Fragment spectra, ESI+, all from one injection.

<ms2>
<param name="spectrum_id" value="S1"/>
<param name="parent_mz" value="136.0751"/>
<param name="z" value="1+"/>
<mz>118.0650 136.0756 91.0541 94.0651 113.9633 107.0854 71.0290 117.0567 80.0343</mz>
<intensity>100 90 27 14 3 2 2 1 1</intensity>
<ion>"C8H8N+ loss of H2O" "C8H10NO+ precursor" "C7H7+ loss of CH3NO" "C6H8N+ loss of C2H2O" "" "" "" "" ""</ion>
</ms2>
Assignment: The ion is C8H10NO+. Observed at 4.5 min.

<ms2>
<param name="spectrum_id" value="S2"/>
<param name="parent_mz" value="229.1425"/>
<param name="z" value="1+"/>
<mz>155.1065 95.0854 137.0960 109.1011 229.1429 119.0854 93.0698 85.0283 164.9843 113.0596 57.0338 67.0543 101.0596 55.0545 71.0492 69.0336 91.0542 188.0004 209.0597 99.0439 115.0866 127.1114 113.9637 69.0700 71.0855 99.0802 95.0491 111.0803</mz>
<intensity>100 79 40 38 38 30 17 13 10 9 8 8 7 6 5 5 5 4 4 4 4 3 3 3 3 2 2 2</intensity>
<ion>"C9H15O2+ loss of C3H6O2" "C7H11+ loss of C5H10O4" "C9H13O+ loss of C3H8O3" "C8H13+ loss of C4H8O4" "C12H21O4+ precursor" "C9H11+ loss of C3H10O4" "C7H9+ loss of C5H12O4" "C4H5O2+ loss of C8H16O2" "" "C6H9O2+ loss of C6H12O2" "C3H5O+ loss of C9H16O3" "C5H7+ loss of C7H14O4" "C5H9O2+ loss of C7H12O2" "C4H7+ loss of C8H14O4" "C4H7O+ loss of C8H14O3" "C4H5O+ loss of C8H16O3" "C7H7+ loss of C5H14O4" "" "" "" "" "" "" "" "" "" "" ""</ion>
</ms2>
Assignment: Likely formula C12H20O4 ([M+H]+, ion C12H21O4+). Observed at 4.6 min.

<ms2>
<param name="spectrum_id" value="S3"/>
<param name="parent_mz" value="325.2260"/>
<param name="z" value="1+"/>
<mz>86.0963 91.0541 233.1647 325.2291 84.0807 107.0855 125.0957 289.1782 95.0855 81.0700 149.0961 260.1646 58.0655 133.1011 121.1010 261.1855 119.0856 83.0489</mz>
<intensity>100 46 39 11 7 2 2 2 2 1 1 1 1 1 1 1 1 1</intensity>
<ion>"C5H12N+" "C7H7+ benzyl/tropylium" "C14H21N2O+ loss of C7H8" "C21H29N2O+ precursor" "C5H10N+" "" "" "" "" "" "" "" "C3H8N+" "" "" "" "" ""</ion>
</ms2>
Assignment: [M]+ of Denatonium (C21H29N2O); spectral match. CC[N+](CC)(CC(=O)Nc1c(C)cccc1C)Cc1ccccc1. Belongs to Organic acids and derivatives / Carboxylic acids and derivatives. Observed at 4.5 min.

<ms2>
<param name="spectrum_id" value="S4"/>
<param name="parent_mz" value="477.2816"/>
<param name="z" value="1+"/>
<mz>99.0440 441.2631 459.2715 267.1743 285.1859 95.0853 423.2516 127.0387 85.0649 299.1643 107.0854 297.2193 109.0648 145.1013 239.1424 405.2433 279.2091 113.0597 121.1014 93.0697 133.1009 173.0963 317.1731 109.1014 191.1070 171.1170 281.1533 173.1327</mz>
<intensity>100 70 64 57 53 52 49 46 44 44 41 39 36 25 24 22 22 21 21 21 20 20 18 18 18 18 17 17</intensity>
<ion>"C5H7O2+" "C27H37O5+ loss of 2 H2O" "" "C19H23O+" "" "C7H11+" "C27H35O4+ loss of 3 H2O" "C6H7O3+" "C5H9O+" "C19H23O3+ loss of C8H18O4" "C8H11+" "" "C7H9O+" "C11H13+" "C17H19O+" "C27H33O3+ loss of H8O4" "" "C6H9O2+" "C9H13+" "C7H9+" "C10H13+" "C12H13O+" "" "C8H13+" "C12H15O2+" "C13H15+" "" "C13H17+"</ion>
</ms2>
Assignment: The ion is C27H41O7+. Observed at 4.5 min.

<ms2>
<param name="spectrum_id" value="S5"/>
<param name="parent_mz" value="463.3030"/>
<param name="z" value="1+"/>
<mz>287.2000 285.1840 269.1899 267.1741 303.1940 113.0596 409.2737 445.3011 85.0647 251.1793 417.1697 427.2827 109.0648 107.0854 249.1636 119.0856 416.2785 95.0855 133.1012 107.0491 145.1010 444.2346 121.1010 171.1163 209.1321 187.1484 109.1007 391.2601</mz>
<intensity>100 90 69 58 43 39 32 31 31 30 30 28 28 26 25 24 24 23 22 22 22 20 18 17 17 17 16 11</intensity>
<ion>"C19H27O2+ loss of C8H16O4" "C19H25O2+ loss of C8H18O4" "C19H25O+ loss of C8H18O5" "" "C19H27O3+ loss of C8H16O3" "C6H9O2+" "C27H37O3+ loss of 3 H2O" "" "C5H9O+" "C19H23+" "" "C27H39O4+ loss of 2 H2O" "C7H9O+" "C8H11+" "C19H21+" "C9H11+" "" "C7H11+" "C10H13+" "C7H7O+" "C11H13+" "" "C9H13+" "C13H15+" "C16H17+" "C14H19+" "C8H13+" ""</ion>
</ms2>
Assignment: The ion is C27H43O6+. Observed at 4.6 min.

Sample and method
Species: Ovis aries
Instrument: Q Exactive
Study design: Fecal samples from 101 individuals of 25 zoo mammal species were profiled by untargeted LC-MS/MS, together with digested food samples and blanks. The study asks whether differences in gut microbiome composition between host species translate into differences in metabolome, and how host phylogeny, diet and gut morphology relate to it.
Extract: 50% methanol
Material: feces
Method: LC-MS/MS, Q Exactive, DDA
Project: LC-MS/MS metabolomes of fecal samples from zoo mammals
